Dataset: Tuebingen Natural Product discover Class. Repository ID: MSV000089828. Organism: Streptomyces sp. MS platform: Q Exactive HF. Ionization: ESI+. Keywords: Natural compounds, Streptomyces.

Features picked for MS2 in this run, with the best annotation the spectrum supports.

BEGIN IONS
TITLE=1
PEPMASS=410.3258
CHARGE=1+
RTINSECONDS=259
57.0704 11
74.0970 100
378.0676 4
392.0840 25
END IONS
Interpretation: The ion is C24H44NO4+.

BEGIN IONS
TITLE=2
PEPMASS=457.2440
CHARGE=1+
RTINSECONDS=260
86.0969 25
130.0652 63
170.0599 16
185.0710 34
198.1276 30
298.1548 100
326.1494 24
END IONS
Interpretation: Likely formula C24H32N4O5 ([M+H]+, ion C24H33N4O5+). Class: Carboxylic acids and derivatives.

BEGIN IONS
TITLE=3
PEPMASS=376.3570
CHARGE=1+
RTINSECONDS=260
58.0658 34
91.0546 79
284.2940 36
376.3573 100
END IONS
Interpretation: Likely formula C25H46NO ([M]+, ion C25H46NO+). Class: Benzene and substituted derivatives.
Possible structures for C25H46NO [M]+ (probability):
- C[N+](C)(CCCCCCCCCCCCCCCCO)Cc1ccccc1 (in silico): 18%
- something else: 82%

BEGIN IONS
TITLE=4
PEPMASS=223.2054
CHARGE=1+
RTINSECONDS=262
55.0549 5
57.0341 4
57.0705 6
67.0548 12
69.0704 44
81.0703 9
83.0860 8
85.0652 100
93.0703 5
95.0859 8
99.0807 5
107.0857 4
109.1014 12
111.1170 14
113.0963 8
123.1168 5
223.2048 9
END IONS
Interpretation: Likely formula C15H26O ([M+H]+, ion C15H27O+).

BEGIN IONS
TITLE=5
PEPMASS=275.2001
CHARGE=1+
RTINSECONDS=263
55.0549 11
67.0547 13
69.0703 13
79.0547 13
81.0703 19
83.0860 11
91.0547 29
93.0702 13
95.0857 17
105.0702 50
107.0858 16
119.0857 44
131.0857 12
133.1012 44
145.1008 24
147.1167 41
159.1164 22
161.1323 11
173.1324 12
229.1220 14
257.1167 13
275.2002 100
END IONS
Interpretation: The ion is C18H27O2+. Class: Fatty Acyls.

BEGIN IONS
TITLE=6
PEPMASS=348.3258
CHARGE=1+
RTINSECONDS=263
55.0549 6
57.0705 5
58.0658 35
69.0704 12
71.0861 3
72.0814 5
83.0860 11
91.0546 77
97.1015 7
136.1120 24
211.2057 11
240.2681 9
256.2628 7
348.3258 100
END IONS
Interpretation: The ion is C23H42NO+. Class: Benzene and substituted derivatives.

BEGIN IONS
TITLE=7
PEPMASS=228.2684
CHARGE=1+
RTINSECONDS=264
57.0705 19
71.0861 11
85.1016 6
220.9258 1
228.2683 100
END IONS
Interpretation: The ion is C15H34N+. Class: Organonitrogen compounds.

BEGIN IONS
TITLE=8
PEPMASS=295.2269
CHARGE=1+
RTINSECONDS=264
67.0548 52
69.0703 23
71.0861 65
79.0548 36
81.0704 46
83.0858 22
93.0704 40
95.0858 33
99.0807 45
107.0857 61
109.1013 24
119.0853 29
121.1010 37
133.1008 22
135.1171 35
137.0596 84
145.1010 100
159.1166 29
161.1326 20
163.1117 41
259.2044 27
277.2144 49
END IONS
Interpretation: The ion is C18H31O3+.

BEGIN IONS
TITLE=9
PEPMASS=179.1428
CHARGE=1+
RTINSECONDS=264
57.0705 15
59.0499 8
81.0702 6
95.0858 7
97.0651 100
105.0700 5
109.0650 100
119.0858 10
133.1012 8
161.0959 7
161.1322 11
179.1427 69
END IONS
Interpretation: The ion is C12H19O+. Class: Organooxygen compounds.

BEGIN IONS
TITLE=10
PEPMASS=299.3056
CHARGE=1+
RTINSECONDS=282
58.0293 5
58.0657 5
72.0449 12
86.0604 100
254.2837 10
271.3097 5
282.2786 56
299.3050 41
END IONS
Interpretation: The ion is C18H39N2O+.

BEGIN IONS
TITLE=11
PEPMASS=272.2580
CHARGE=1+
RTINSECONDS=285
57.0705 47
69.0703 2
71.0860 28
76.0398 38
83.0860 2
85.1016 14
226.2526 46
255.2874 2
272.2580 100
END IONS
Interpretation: Likely formula C16H33NO2 ([M+H]+, ion C16H34NO2+). Class: Carboxylic acids and derivatives.
Possible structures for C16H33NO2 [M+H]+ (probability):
- 2-(tetradecylamino)acetic acid, CCCCCCCCCCCCCCNCC(=O)O: 15%
- something else: 85%

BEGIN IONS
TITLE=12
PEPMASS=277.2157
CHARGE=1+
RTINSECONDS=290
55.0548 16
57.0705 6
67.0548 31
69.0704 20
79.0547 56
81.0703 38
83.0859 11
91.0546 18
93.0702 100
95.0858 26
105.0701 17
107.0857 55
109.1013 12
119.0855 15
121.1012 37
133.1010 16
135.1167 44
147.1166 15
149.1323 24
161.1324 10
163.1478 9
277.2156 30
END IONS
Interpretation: The ion is C18H29O2+.

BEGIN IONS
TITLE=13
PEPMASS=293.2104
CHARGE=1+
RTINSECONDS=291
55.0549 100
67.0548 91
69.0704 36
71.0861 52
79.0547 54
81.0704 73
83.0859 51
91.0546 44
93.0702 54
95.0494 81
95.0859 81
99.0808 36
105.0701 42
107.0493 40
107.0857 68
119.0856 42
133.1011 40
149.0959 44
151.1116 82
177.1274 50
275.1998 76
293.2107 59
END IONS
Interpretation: The ion is C18H29O3+. Class: Fatty Acyls.

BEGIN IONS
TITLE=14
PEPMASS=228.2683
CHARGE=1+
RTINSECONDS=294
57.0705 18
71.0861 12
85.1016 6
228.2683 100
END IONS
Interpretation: The ion is C15H34N+. Class: Organonitrogen compounds.

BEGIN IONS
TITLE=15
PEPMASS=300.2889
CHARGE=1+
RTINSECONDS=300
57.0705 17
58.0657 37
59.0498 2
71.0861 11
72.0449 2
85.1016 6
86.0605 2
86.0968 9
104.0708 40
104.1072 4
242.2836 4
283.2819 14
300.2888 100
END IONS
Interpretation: The ion is C18H38NO2+.
Possible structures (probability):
- laurcetium, CCCCCCCCCCCC[N+](C)(C)CC(=O)OCC as [M]+: 6%
- carboxymethyl-dimethyl-tetradecylazanium, CCCCCCCCCCCCCC[N+](C)(C)CC(=O)O as [M+H]+: 4%
- something else: 90%

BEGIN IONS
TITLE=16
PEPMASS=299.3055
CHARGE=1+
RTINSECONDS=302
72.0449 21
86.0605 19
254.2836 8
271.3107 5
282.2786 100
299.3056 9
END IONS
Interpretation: The ion is C18H39N2O+.

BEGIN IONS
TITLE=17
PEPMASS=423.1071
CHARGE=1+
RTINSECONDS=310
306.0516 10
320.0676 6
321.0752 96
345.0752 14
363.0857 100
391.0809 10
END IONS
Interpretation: Likely formula C23H18O8 ([M+H]+, ion C23H19O8+). Class: Naphthacenes.

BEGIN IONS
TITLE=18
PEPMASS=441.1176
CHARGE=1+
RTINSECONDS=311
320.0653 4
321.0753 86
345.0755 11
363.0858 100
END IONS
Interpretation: Likely formula C23H20O9 ([M+H]+, ion C23H21O9+). Class: Naphthacenes.

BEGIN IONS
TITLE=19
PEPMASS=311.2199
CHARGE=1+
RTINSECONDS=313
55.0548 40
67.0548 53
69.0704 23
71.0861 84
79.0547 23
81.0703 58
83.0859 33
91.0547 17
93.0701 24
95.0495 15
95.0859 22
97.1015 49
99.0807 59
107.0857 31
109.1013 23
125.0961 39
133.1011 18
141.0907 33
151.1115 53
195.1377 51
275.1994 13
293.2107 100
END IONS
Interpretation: The ion is C18H31O4+.

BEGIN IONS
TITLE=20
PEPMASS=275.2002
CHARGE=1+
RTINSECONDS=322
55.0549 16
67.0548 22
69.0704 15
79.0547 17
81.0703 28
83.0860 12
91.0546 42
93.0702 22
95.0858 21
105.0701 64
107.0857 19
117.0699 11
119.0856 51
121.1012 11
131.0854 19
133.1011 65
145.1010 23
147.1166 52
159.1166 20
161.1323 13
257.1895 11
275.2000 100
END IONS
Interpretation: The ion is C18H27O2+. Class: Fatty Acyls.

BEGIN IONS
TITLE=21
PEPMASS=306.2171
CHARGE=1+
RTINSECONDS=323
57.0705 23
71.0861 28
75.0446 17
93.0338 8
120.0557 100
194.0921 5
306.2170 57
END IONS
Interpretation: Likely formula C17H27N3O2 ([M+H]+, ion C17H28N3O2+). Class: Benzotriazoles.
Possible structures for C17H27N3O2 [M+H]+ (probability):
- CCCCC(CC)COCC(O)Cn1nnc2ccccc21 (in silico): 15%
- something else: 85%

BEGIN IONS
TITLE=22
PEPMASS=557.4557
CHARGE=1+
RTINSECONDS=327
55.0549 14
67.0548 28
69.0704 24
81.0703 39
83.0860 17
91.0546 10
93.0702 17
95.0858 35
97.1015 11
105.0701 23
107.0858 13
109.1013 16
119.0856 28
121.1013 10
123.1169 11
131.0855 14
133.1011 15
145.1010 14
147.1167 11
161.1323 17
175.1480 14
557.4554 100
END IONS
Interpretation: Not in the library, but it fragments like DG 36:6 offset by -56.0262 = -C3H4O. Formula C36H60O4, [M+H]+.

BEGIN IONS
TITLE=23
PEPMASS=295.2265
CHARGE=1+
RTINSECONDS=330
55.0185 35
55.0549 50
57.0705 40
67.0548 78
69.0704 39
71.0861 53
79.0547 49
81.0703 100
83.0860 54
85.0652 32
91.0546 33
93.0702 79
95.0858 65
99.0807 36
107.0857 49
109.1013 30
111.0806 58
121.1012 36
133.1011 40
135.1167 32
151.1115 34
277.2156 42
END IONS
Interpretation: The ion is C18H31O3+.

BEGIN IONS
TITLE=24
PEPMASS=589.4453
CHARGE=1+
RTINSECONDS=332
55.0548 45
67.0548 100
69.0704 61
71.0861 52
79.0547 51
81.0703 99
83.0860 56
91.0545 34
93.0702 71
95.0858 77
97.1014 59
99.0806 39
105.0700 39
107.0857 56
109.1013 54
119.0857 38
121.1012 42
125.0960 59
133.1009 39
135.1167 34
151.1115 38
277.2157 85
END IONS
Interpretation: The ion is C36H61O6+.

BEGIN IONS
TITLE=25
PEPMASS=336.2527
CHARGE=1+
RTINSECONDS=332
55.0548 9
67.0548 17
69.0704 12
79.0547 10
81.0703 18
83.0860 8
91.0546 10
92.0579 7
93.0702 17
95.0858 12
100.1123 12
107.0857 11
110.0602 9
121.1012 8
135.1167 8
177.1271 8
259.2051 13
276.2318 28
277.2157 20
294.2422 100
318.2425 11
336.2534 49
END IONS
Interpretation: The ion is C20H34NO3+.
